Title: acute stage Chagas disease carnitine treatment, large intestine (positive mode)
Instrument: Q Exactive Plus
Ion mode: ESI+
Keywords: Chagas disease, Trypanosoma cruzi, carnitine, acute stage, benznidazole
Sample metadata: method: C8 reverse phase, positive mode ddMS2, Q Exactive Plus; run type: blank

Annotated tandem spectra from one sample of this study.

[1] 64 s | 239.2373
* 55.055 -> 4926 (C4H7+)
* 55.935 -> 1655
* 56.966 -> 2212
* 57.034 -> 1086 (C3H5O+)
* 57.071 -> 9018 (C4H9+)
* 67.055 -> 6274 (C5H7+)
* 69.070 -> 4177 (C5H9+)
* 69.884 -> 2079
* 71.050 -> 760 (C4H7O+)
* 71.086 -> 4965 (C5H11+)
* 79.055 -> 2369 (C6H7+)
* 81.070 -> 7724 (C6H9+)
* 83.086 -> 4467 (C6H11+)
* 84.045 -> 1323
* 84.960 -> 2473
* 85.102 -> 2744 (C6H13+)
* 89.060 -> 2732
* 91.055 -> 1739
* 93.070 -> 2027 (C7H9+)
* 95.086 -> 9999 (C7H11+)
* 97.065 -> 1587 (C6H9O+)
* 97.102 -> 1269 (C7H13+)
* 105.070 -> 1333
* 107.086 -> 1269 (C8H11+)
* 109.101 -> 3886 (C8H13+)
* 121.101 -> 1323
* 133.086 -> 1313
* 215.912 -> 2076
Interpretation: Ion formula C16H31O+; adduct and structure open. Estimated probability 0.99.
Possible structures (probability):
- hexadec-1-yn-3-ol, C#CC(O)CCCCCCCCCCCCC as [M+H]+: 0.08
- Palmitic acid, CCCCCCCCCCCCCCCC(=O)O as [M+H-H2O]+: 0.06
- none of these: 0.86

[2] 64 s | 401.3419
* 55.055 -> 818 (C4H7+)
* 57.071 -> 760 (C4H9+)
* 67.055 -> 451 (C5H7+)
* 69.070 -> 2178 (C5H9+)
* 71.086 -> 781 (C5H11+)
* 79.055 -> 620 (C6H7+)
* 81.070 -> 3152 (C6H9+)
* 83.086 -> 1555 (C6H11+)
* 93.070 -> 1763 (C7H9+)
* 95.086 -> 3257 (C7H11+)
* 105.070 -> 1511 (C8H9+)
* 107.086 -> 579 (C8H11+)
* 109.101 -> 1463 (C8H13+)
* 119.086 -> 662 (C9H11+)
* 121.101 -> 617
* 123.118 -> 437 (C9H15+)
* 131.086 -> 463 (C10H11+)
* 133.102 -> 1359 (C10H13+)
* 135.117 -> 574 (C10H15+)
* 145.100 -> 666
* 157.100 -> 635
* 159.117 -> 561 (C12H15+)
* 185.133 -> 521 (C14H17+)
* 239.177 -> 428
* 333.803 -> 474
* 383.330 -> 651
* 385.344 -> 542
* 401.340 -> 9999 (precursor)
Interpretation: C27H45O2+; most likely C27H44O2 as [M+H]+. No structure assigned. Class: Steroids and steroid derivatives. Estimated probability 0.89.
Possible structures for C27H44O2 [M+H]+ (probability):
- 7-Oxocholesterol, CC(C)CCCC(C)C1CCC2C3C(=O)C=C4CC(O)CCC4(C)C3CCC12C: 0.30
- 7-Dehydrocholesterol 5,6-oxide, CC(C)CCCC(C)C1CCC2C3=CC4OC45CC(O)CCC5(C)C3CCC21C: 0.08
- C=C1CC(O)C(O)CC1=CC=C1CCCC2(C)C1CCC2C(C)CCCC(C)C: 0.06
- alfacalcidol, C=C1C(=CC=C2CCCC3(C)C2CCC3C(C)CCCC(C)C)CC(O)CC1O: 0.06
- CC(C)CCCC(C)C1CCC2C3CC(=O)C4C(=O)CCCC4(C)C3CCC12C: 0.04
- none of these: 0.46

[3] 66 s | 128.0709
* 55.019 -> 564
* 55.055 -> 459 (C4H7+ loss of C2H3NO2)
* 56.050 -> 431 (C3H6N+ loss of C3H4O2)
* 57.034 -> 211 (C3H5O+ loss of C3H5NO)
* 57.045 -> 1186
* 71.050 -> 595
* 81.034 -> 407
* 82.066 -> 2507 (C5H8N+ loss of CH2O2)
* 83.061 -> 266
* 84.045 -> 9999 (C4H6NO+ loss of C2H4O)
* 84.081 -> 1083
* 84.960 -> 430
* 97.008 -> 218
* 99.044 -> 282
* 100.076 -> 352 (C5H10NO+ loss of CO)
* 109.029 -> 206
* 110.024 -> 382
* 128.071 -> 1302 (precursor)
Interpretation: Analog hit: 5-aminopentanoate | NCCCCC(=O)O | [M+H-H2O]+ | delta +27.9949 | +CO. Ion formula C6H10NO2+. The link is tentative.

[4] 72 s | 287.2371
* 55.055 -> 1183 (C4H7+)
* 57.071 -> 3188 (C4H9+)
* 67.055 -> 2145 (C5H7+)
* 69.070 -> 2341 (C5H9+)
* 71.086 -> 1670 (C5H11+)
* 79.055 -> 1191 (C6H7+)
* 81.070 -> 2749 (C6H9+)
* 84.960 -> 1625
* 91.054 -> 2439 (C7H7+)
* 93.070 -> 1940 (C7H9+)
* 95.086 -> 1604 (C7H11+)
* 105.070 -> 7050 (C8H9+)
* 109.101 -> 1171 (C8H13+)
* 113.060 -> 5034
* 117.070 -> 1523 (C9H9+)
* 119.086 -> 1810 (C9H11+)
* 129.070 -> 1678 (C10H9+)
* 131.085 -> 3503 (C10H11+)
* 133.101 -> 1203 (C10H13+)
* 143.085 -> 1317 (C11H11+)
* 145.101 -> 1315 (C11H13+)
* 157.101 -> 2044 (C12H13+)
* 171.117 -> 1553 (C13H15+)
* 193.999 -> 2246
* 203.180 -> 1228 (C15H23+ loss of C5H8O)
* 237.908 -> 1073
* 269.226 -> 3335 (C20H29+ loss of H2O)
* 287.236 -> 9999 (precursor)
Interpretation: Ion formula C20H31O+; adduct and structure open. Estimated probability 1.00.

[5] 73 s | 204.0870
* 55.055 -> 1496 (C4H7+)
* 55.935 -> 1793
* 56.965 -> 1594
* 60.045 -> 9999 (C2H6NO+)
* 67.055 -> 1970 (C5H7+)
* 72.081 -> 1880 (C4H10N+)
* 79.055 -> 1843 (C6H7+)
* 81.070 -> 1654 (C6H9+)
* 84.045 -> 3591 (C4H6NO+)
* 84.960 -> 1733
* 85.029 -> 1262 (C4H5O2+)
* 86.097 -> 1802 (C5H12N+)
* 91.054 -> 3464 (C7H7+)
* 93.070 -> 1880 (C7H9+)
* 95.086 -> 1811 (C7H11+)
* 105.070 -> 1573
* 107.086 -> 1695
* 109.101 -> 1078
* 119.086 -> 1642
* 121.101 -> 1507
* 126.055 -> 3020 (C6H8NO2+ loss of C2H6O3)
* 128.951 -> 2164
* 130.967 -> 1274
* 133.101 -> 1492
* 138.055 -> 2566 (C7H8NO2+ loss of CH6O3)
* 144.066 -> 1721 (C6H10NO3+ loss of C2H4O2)
* 148.977 -> 1067
* 163.940 -> 1260
Interpretation: Ion formula C8H14NO5+; adduct and structure open. Estimated probability 0.99.

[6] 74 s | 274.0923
* 55.055 -> 839 (C4H7+)
* 57.070 -> 1750 (C4H9+)
* 60.045 -> 2230 (C2H6NO+)
* 67.055 -> 1889 (C5H7+)
* 71.086 -> 679 (C5H11+)
* 72.081 -> 818 (C4H10N+)
* 79.055 -> 1402 (C6H7+)
* 81.070 -> 2619 (C6H9+)
* 84.960 -> 2248
* 91.054 -> 1650 (C7H7+)
* 93.070 -> 1553 (C7H9+)
* 95.049 -> 712 (C6H7O+)
* 95.086 -> 1920 (C7H11+)
* 96.045 -> 751 (C5H6NO+)
* 97.065 -> 825 (C6H9O+)
* 105.070 -> 1581 (C8H9+)
* 110.060 -> 701 (C6H8NO+)
* 121.028 -> 9999 (C7H5O2+)
* 123.044 -> 1405 (C7H7O2+)
* 150.055 -> 1538 (C8H8NO2+)
* 151.039 -> 1333 (C8H7O3+)
* 158.928 -> 655
* 167.034 -> 3447 (C8H7O4+)
* 179.034 -> 767 (C9H7O4+ loss of C2H9NO3)
* 196.060 -> 677 (C9H10NO4+ loss of C2H6O3)
* 197.045 -> 2639 (C9H9O5+ loss of C2H7NO2)
* 272.266 -> 1483
* 274.091 -> 4604 (precursor)
Interpretation: Ion formula C11H16NO7+; adduct and structure open. Estimated probability 1.00.

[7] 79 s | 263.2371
* 55.055 -> 3029 (C4H7+)
* 57.071 -> 2561 (C4H9+)
* 67.055 -> 8241 (C5H7+)
* 69.070 -> 4101 (C5H9+)
* 71.086 -> 1193 (C5H11+)
* 79.055 -> 3044 (C6H7+)
* 81.070 -> 9999 (C6H9+)
* 83.086 -> 2076 (C6H11+)
* 91.054 -> 2136 (C7H7+)
* 93.070 -> 4419 (C7H9+)
* 95.086 -> 8578 (C7H11+)
* 97.065 -> 1000 (C6H9O+)
* 97.101 -> 1561 (C7H13+)
* 105.070 -> 2313 (C8H9+)
* 107.086 -> 3257 (C8H11+)
* 109.101 -> 4663 (C8H13+)
* 119.086 -> 2212 (C9H11+)
* 121.101 -> 3286
* 123.117 -> 1919 (C9H15+)
* 133.101 -> 2492 (C10H13+)
* 135.117 -> 2468 (C10H15+)
* 147.116 -> 1534 (C11H15+)
* 149.132 -> 1600 (C11H17+)
* 161.133 -> 1326 (C12H17+)
* 163.148 -> 1019 (C12H19+)
* 245.226 -> 5151 (C18H29+ loss of H2O)
* 247.241 -> 1341
* 263.236 -> 8373 (precursor)
Interpretation: Ion formula C18H31O+; adduct and structure open. Class: Fatty Acyls. Estimated probability 1.00.

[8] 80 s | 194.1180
* 55.055 -> 650 (C4H7+)
* 56.965 -> 986
* 58.066 -> 2617 (C3H8N+)
* 67.055 -> 1123 (C5H7+)
* 70.066 -> 752 (C4H8N+)
* 79.055 -> 1372 (C6H7+)
* 81.034 -> 1138 (C5H5O+)
* 81.070 -> 1390 (C6H9+)
* 89.060 -> 606
* 91.054 -> 892 (C7H7+)
* 93.070 -> 1156 (C7H9+)
* 95.086 -> 1053 (C7H11+ loss of C4H5NO2)
* 98.976 -> 609
* 105.070 -> 787 (C8H9+ loss of C3H7NO2)
* 107.049 -> 1896 (C7H7O+ loss of C4H9NO)
* 107.960 -> 910
* 109.959 -> 697
* 119.085 -> 604 (C9H11+ loss of C2H5NO2)
* 131.002 -> 676
* 133.101 -> 803 (C10H13+ loss of CH3NO2)
* 135.044 -> 9701 (C8H7O2+ loss of C3H9N)
* 136.047 -> 870
* 136.931 -> 1041
* 149.012 -> 631
* 154.941 -> 1345
* 164.984 -> 585
* 172.952 -> 1313
* 194.117 -> 9999 (precursor)
Interpretation: Ion formula C11H16NO2+; adduct and structure open. Estimated probability 0.98.
Possible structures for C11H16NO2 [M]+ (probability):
- (4-carboxyphenyl)methyl-trimethylazanium, C[N+](C)(C)Cc1ccc(C(=O)O)cc1: 0.13
- none of these: 0.87

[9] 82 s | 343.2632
* 55.055 -> 2073 (C4H7+)
* 57.071 -> 2846 (C4H9+)
* 67.055 -> 3737 (C5H7+)
* 69.070 -> 2311 (C5H9+)
* 71.086 -> 1575 (C5H11+)
* 79.055 -> 2583 (C6H7+)
* 81.070 -> 4211 (C6H9+)
* 83.086 -> 2213 (C6H11+)
* 91.054 -> 3515 (C7H7+)
* 93.070 -> 3942 (C7H9+)
* 95.086 -> 3593 (C7H11+)
* 105.070 -> 3269 (C8H9+)
* 107.086 -> 2580 (C8H11+)
* 109.101 -> 2286 (C8H13+)
* 117.070 -> 2178 (C9H9+)
* 119.085 -> 2768 (C9H11+)
* 121.101 -> 3000
* 131.086 -> 3188 (C10H11+)
* 133.101 -> 2785 (C10H13+)
* 135.116 -> 1565 (C10H15+)
* 145.101 -> 2519 (C11H13+)
* 147.117 -> 2186 (C11H15+)
* 159.117 -> 2368 (C12H15+)
* 161.133 -> 1777 (C12H17+)
* 173.133 -> 1883 (C13H17+)
* 311.236 -> 2070
* 341.304 -> 3308
* 343.262 -> 9999 (precursor)
Interpretation: Ion formula C23H35O2+; adduct and structure open. Class: Fatty Acyls. Estimated probability 1.00.

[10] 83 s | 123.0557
* 53.039 -> 172 (C4H5+ loss of C2H2N2O)
* 67.055 -> 203
* 78.034 -> 748 (C5H4N+ loss of CH3NO)
* 79.055 -> 187
* 80.050 -> 3457 (C5H6N+ loss of HNCO)
* 81.053 -> 198
* 81.070 -> 193
* 95.049 -> 622
* 96.045 -> 1456 (C5H6NO+ loss of HCN)
* 105.070 -> 287
* 106.029 -> 260 (C6H4NO+ loss of NH3)
* 121.065 -> 115
* 123.055 -> 9999 (precursor)
Interpretation: Level 2: Nicotinamide | C6H6N2O | [M+H]+ | NC(=O)c1cccnc1 The isomer Isonicotinamide (NC(=O)c1ccncc1) fits about as well. Belongs to Organoheterocyclic compounds / Pyridines and derivatives.

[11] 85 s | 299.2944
* 55.055 -> 4733 (C4H7+)
* 57.071 -> 9999 (C4H9+)
* 67.055 -> 3718 (C5H7+)
* 69.070 -> 7367 (C5H9+)
* 71.086 -> 4567 (C5H11+)
* 79.055 -> 2007 (C6H7+)
* 81.070 -> 5717 (C6H9+)
* 83.086 -> 4853 (C6H11+)
* 85.102 -> 1994 (C6H13+)
* 93.070 -> 2627 (C7H9+)
* 95.086 -> 5185 (C7H11+)
* 97.065 -> 1504 (C6H9O+)
* 97.101 -> 3781 (C7H13+)
* 103.076 -> 1459 (C5H11O2+)
* 107.086 -> 2202 (C8H11+)
* 109.101 -> 2302 (C8H13+)
* 111.117 -> 1461 (C8H15+)
* 121.101 -> 2741
* 123.117 -> 1136 (C9H15+)
* 135.117 -> 2102 (C10H15+)
* 136.061 -> 1940
* 149.132 -> 1512 (C11H17+)
* 163.148 -> 1006 (C12H19+)
* 247.242 -> 2218 (C18H31+ loss of CH8O2)
* 248.245 -> 2180
* 265.252 -> 1655 (C18H33O+ loss of CH6O)
* 266.256 -> 1180
* 299.293 -> 8881 (precursor)
Interpretation: C19H39O2+; most likely C19H38O2 as [M+H]+. No structure assigned. Class: Fatty Acyls. Estimated probability 0.98.

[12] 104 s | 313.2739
* 55.055 -> 1597 (C4H7+)
* 57.034 -> 2184 (C3H5O+)
* 57.071 -> 7084 (C4H9+)
* 67.055 -> 2370 (C5H7+)
* 69.070 -> 2397 (C5H9+)
* 71.086 -> 4174 (C5H11+)
* 72.081 -> 476
* 79.055 -> 296 (C6H7+)
* 81.070 -> 3227 (C6H9+)
* 83.086 -> 1992 (C6H11+)
* 84.960 -> 475
* 85.102 -> 1789 (C6H13+)
* 91.055 -> 4094 (C7H7+)
* 95.086 -> 4245 (C7H11+)
* 97.065 -> 349 (C6H9O+)
* 97.102 -> 1206 (C7H13+)
* 105.034 -> 1730
* 105.070 -> 905 (C8H9+)
* 107.086 -> 459 (C8H11+)
* 109.101 -> 1490 (C8H13+)
* 121.101 -> 406
* 123.117 -> 375 (C9H15+)
* 149.023 -> 1267
* 149.060 -> 2163
* 239.237 -> 441 (C16H31O+ loss of C3H6O2)
* 257.248 -> 441 (C16H33O2+ loss of C3H4O)
* 288.928 -> 299
* 313.273 -> 9999 (precursor)
Interpretation: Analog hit: MG 12:0 | [M+H-H2O]+ | delta +56.0626 | +C4H8. That gives C19H37O3+. Reads as C4H8 more (longer chain). Treat the relationship as a lead only.

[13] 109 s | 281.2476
* 55.055 -> 6664 (C4H7+)
* 57.071 -> 5053 (C4H9+)
* 67.055 -> 5742 (C5H7+)
* 69.070 -> 9999 (C5H9+)
* 71.086 -> 3552 (C5H11+)
* 79.055 -> 2042 (C6H7+)
* 81.070 -> 7924 (C6H9+)
* 83.086 -> 7197 (C6H11+)
* 85.102 -> 1531 (C6H13+)
* 91.054 -> 1543 (C7H7+)
* 93.070 -> 3689 (C7H9+)
* 95.086 -> 7958 (C7H11+)
* 97.065 -> 1395 (C6H9O+)
* 97.101 -> 5922 (C7H13+)
* 105.070 -> 1882 (C8H9+)
* 107.086 -> 3027 (C8H11+)
* 109.101 -> 4536 (C8H13+)
* 111.117 -> 2447 (C8H15+)
* 119.085 -> 1721 (C9H11+)
* 121.101 -> 2744
* 123.117 -> 1824 (C9H15+)
* 133.101 -> 1451 (C10H13+)
* 135.117 -> 2441 (C10H15+)
* 149.132 -> 1979 (C11H17+)
* 245.226 -> 2966
* 247.241 -> 1774
* 263.236 -> 2456
* 265.251 -> 1302
Interpretation: Ion formula C18H33O2+; adduct and structure open. Class: Fatty Acyls. Estimated probability 1.00.

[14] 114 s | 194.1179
* 56.965 -> 937
* 58.066 -> 2634 (C3H8N+)
* 67.055 -> 963 (C5H7+)
* 70.066 -> 743 (C4H8N+)
* 79.055 -> 999 (C6H7+)
* 81.034 -> 873 (C5H5O+)
* 81.070 -> 1248 (C6H9+)
* 89.060 -> 654
* 91.055 -> 975 (C7H7+)
* 93.070 -> 944 (C7H9+)
* 95.086 -> 949 (C7H11+ loss of C4H5NO2)
* 98.976 -> 644
* 105.070 -> 768 (C8H9+ loss of C3H7NO2)
* 107.049 -> 1748 (C7H7O+ loss of C4H9NO)
* 107.086 -> 492 (C8H11+ loss of C3H5NO2)
* 107.960 -> 935
* 109.959 -> 656
* 119.086 -> 463 (C9H11+ loss of C2H5NO2)
* 131.001 -> 548
* 133.101 -> 660 (C10H13+ loss of CH3NO2)
* 135.044 -> 9023 (C8H7O2+ loss of C3H9N)
* 136.047 -> 814
* 136.931 -> 933
* 149.012 -> 525
* 154.941 -> 1091
* 164.984 -> 560
* 172.952 -> 1093
* 194.117 -> 9999 (precursor)
Interpretation: Ion formula C11H16NO2+; adduct and structure open. Estimated probability 0.98.
Possible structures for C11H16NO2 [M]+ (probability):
- (4-carboxyphenyl)methyl-trimethylazanium, C[N+](C)(C)Cc1ccc(C(=O)O)cc1: 0.13
- none of these: 0.87

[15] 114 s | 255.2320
* 55.055 -> 5439 (C4H7+)
* 57.071 -> 9999 (C4H9+)
* 67.055 -> 3444 (C5H7+)
* 69.070 -> 7836 (C5H9+)
* 71.050 -> 1595 (C4H7O+)
* 71.086 -> 4565 (C5H11+)
* 79.055 -> 2307 (C6H7+)
* 81.070 -> 6489 (C6H9+)
* 83.086 -> 5517 (C6H11+)
* 84.960 -> 3374
* 85.101 -> 1658 (C6H13+)
* 88.076 -> 5297
* 93.070 -> 2820 (C7H9+)
* 95.086 -> 5927 (C7H11+)
* 97.065 -> 1571 (C6H9O+)
* 97.101 -> 3271 (C7H13+)
* 102.091 -> 1902
* 107.086 -> 2868 (C8H11+)
* 109.101 -> 3469 (C8H13+)
* 121.101 -> 3320
* 123.117 -> 1545 (C9H15+)
* 135.117 -> 3166 (C10H15+)
* 140.068 -> 4448
* 149.133 -> 2068
* 219.210 -> 2583 (C16H27+ loss of 2 H2O)
* 237.220 -> 2049
* 238.099 -> 2118
* 255.232 -> 2741 (precursor)
Interpretation: Ion formula C16H31O2+; adduct and structure open. Class: Fatty Acyls. Estimated probability 1.00.

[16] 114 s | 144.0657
* 53.039 -> 527 (C4H5+ loss of C2H5NO3)
* 55.018 -> 521 (C3H3O+ loss of C3H7NO2)
* 55.055 -> 363
* 56.050 -> 302
* 57.034 -> 525 (C3H5O+ loss of C3H5NO2)
* 62.930 -> 609
* 69.034 -> 377
* 70.066 -> 986
* 71.050 -> 3239 (C4H7O+ loss of C2H3NO2)
* 72.081 -> 516
* 81.034 -> 1058 (C5H5O+ loss of CH5NO2)
* 84.045 -> 1036
* 84.081 -> 277
* 84.960 -> 2583
* 85.029 -> 482 (C4H5O2+ loss of C2H5NO)
* 98.060 -> 3862
* 98.097 -> 1429
* 99.044 -> 9999 (C5H7O2+ loss of CH3NO)
* 100.048 -> 330
* 100.076 -> 511
* 104.009 -> 327
* 116.972 -> 285
* 118.065 -> 371
* 121.966 -> 1954
* 122.019 -> 2553
* 127.039 -> 2069 (C6H7O3+ loss of NH3)
* 142.086 -> 288
* 144.065 -> 1439 (precursor)
Interpretation: Ion formula C6H10NO3+; adduct and structure open. Estimated probability 1.00.

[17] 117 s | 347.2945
* 55.055 -> 1914 (C4H7+)
* 57.034 -> 704 (C3H5O+)
* 57.070 -> 997 (C4H9+)
* 67.055 -> 6113 (C5H7+)
* 69.070 -> 2605 (C5H9+)
* 71.037 -> 792
* 71.086 -> 954 (C5H11+)
* 79.055 -> 4370 (C6H7+)
* 81.070 -> 6249 (C6H9+)
* 83.086 -> 1372 (C6H11+)
* 91.054 -> 2573 (C7H7+)
* 93.055 -> 881
* 93.070 -> 5292 (C7H9+)
* 95.086 -> 5776 (C7H11+)
* 105.070 -> 2480 (C8H9+)
* 107.086 -> 3527 (C8H11+)
* 109.101 -> 2893 (C8H13+)
* 119.086 -> 2215 (C9H11+)
* 121.101 -> 5097
* 123.117 -> 908 (C9H15+)
* 131.086 -> 749 (C10H11+)
* 133.101 -> 2218 (C10H13+)
* 135.117 -> 3647 (C10H15+)
* 145.101 -> 707 (C11H13+)
* 159.117 -> 661 (C12H15+)
* 161.132 -> 710 (C12H17+)
* 163.148 -> 685 (C12H19+)
* 347.294 -> 9999 (precursor)
Interpretation: Ion formula C23H39O2+; adduct and structure open. Estimated probability 0.99.

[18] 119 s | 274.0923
* 55.018 -> 1373 (C3H3O+)
* 60.045 -> 3242 (C2H6NO+)
* 67.055 -> 1993 (C5H7+)
* 69.977 -> 1776
* 79.055 -> 1517 (C6H7+)
* 81.070 -> 1334 (C6H9+)
* 84.045 -> 1207 (C4H6NO+)
* 84.960 -> 1456
* 95.049 -> 1296 (C6H7O+)
* 95.086 -> 1428 (C7H11+)
* 96.045 -> 1594 (C5H6NO+)
* 105.070 -> 1627 (C8H9+)
* 110.060 -> 1354 (C6H8NO+)
* 120.044 -> 1747 (C7H6NO+)
* 121.028 -> 9999 (C7H5O2+)
* 122.060 -> 1136 (C7H8NO+)
* 123.044 -> 1910 (C7H7O2+)
* 150.055 -> 1165 (C8H8NO2+)
* 151.039 -> 2500 (C8H7O3+)
* 167.034 -> 5126 (C8H7O4+)
* 178.050 -> 1178 (C9H8NO3+ loss of C2H8O4)
* 179.034 -> 2027 (C9H7O4+ loss of C2H9NO3)
* 196.060 -> 1124 (C9H10NO4+ loss of C2H6O3)
* 197.044 -> 4025 (C9H9O5+ loss of C2H7NO2)
* 214.071 -> 1191 (C9H12NO5+ loss of C2H4O2)
* 215.055 -> 1384 (C9H11O6+ loss of C2H5NO)
* 272.266 -> 1146
* 274.092 -> 6952 (precursor)
Interpretation: Ion formula C11H16NO7+; adduct and structure open. Class: Organooxygen compounds. Estimated probability 1.00.

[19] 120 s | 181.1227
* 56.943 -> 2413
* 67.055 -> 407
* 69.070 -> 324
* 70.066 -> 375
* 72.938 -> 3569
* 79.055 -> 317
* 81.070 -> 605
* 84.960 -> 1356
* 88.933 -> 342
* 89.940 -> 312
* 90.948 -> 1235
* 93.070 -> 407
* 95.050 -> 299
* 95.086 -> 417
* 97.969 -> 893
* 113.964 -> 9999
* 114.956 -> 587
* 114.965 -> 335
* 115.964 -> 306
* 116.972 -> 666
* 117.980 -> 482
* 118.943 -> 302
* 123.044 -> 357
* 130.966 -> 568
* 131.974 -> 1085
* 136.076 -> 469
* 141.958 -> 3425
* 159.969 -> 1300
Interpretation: Unassigned.

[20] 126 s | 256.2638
* 55.055 -> 1388 (C4H7+)
* 57.071 -> 2656 (C4H9+)
* 67.055 -> 978 (C5H7+)
* 69.070 -> 1897 (C5H9+)
* 70.066 -> 476
* 71.086 -> 1360 (C5H11+)
* 74.060 -> 582
* 79.055 -> 698 (C6H7+)
* 81.070 -> 1717 (C6H9+)
* 83.086 -> 1254 (C6H11+)
* 84.081 -> 404
* 84.960 -> 776
* 88.076 -> 1429
* 93.070 -> 926 (C7H9+)
* 95.086 -> 1540 (C7H11+)
* 97.065 -> 414 (C6H9O+)
* 97.101 -> 975 (C7H13+)
* 102.092 -> 796
* 107.086 -> 647 (C8H11+)
* 109.101 -> 612 (C8H13+)
* 121.101 -> 671
* 135.117 -> 723 (C10H15+)
* 140.068 -> 700
* 149.132 -> 550
* 158.927 -> 483
* 219.211 -> 480
* 238.099 -> 817
* 256.263 -> 9999 (precursor)
Interpretation: Ion formula C16H34NO+; adduct and structure open. Estimated probability 0.98.

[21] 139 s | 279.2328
* 55.055 -> 7538 (C4H7+)
* 57.071 -> 5449 (C4H9+)
* 67.055 -> 7074 (C5H7+)
* 69.070 -> 9999 (C5H9+)
* 70.066 -> 2479
* 71.086 -> 4082 (C5H11+)
* 79.055 -> 3073 (C6H7+)
* 81.070 -> 8817 (C6H9+)
* 83.086 -> 6542 (C6H11+)
* 84.081 -> 1981
* 85.101 -> 1014 (C6H13+)
* 91.054 -> 2311 (C7H7+)
* 93.070 -> 3523 (C7H9+)
* 95.086 -> 7348 (C7H11+)
* 97.102 -> 3911 (C7H13+)
* 105.070 -> 1844 (C8H9+)
* 107.086 -> 2729 (C8H11+)
* 109.101 -> 4262 (C8H13+)
* 121.101 -> 2700
* 123.117 -> 1940 (C9H15+)
* 134.096 -> 2186
* 135.117 -> 2756 (C10H15+)
* 147.116 -> 1603 (C11H15+)
* 149.023 -> 951
* 149.132 -> 2079 (C11H17+)
* 151.061 -> 2519
* 245.225 -> 2065
* 263.236 -> 2110
Interpretation: Level 4: C18H31O2+.

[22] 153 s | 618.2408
* 55.055 -> 809 (C4H7+)
* 56.050 -> 1643 (C3H6N+)
* 60.045 -> 509 (C2H6NO+)
* 69.071 -> 550 (C5H9+)
* 70.066 -> 9999 (C4H8N+)
* 71.069 -> 440
* 72.081 -> 4802 (C4H10N+)
* 74.060 -> 495 (C3H8NO+)
* 83.061 -> 723
* 84.045 -> 3020 (C4H6NO+)
* 84.081 -> 9301 (C5H10N+)
* 85.084 -> 457
* 86.097 -> 5239 (C5H12N+)
* 88.040 -> 586 (C3H6NO2+)
* 89.060 -> 611 (C4H9O2+)
* 102.055 -> 1246 (C4H8NO2+)
* 104.053 -> 559 (C4H10NS+)
* 110.071 -> 3449
* 120.081 -> 1369 (C8H10N+)
* 129.102 -> 5195
* 136.076 -> 552 (C8H10NO+)
* 148.004 -> 4890
* 395.255 -> 1525
* 484.250 -> 651
* 502.258 -> 1074
* 520.271 -> 2073 (C26H43NNaO6S+ loss of H2O4S)
* 521.273 -> 749
* 538.281 -> 561 (C26H45NNaO7S+ loss of SO3)
Interpretation: C26H45NNaO10S2+; most likely C26H45NO10S2 as [M+Na]+. No structure assigned. Class: Steroids and steroid derivatives. Estimated probability 0.93.
Possible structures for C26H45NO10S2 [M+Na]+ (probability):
- 3-Sulfocholyltaurine, CC(CCC(=O)NCCS(=O)(=O)O)C1CCC2C3C(O)CC4CC(OS(=O)(=O)O)CCC4(C)C3CC(O)C12C: 0.08
- CC(CCC(=O)NCCS(=O)(=O)O)C1CCC2C3C(OS(=O)(=O)O)C(O)C4CC(O)CCC4(C)C3CCC12C: 0.03
- none of these: 0.89
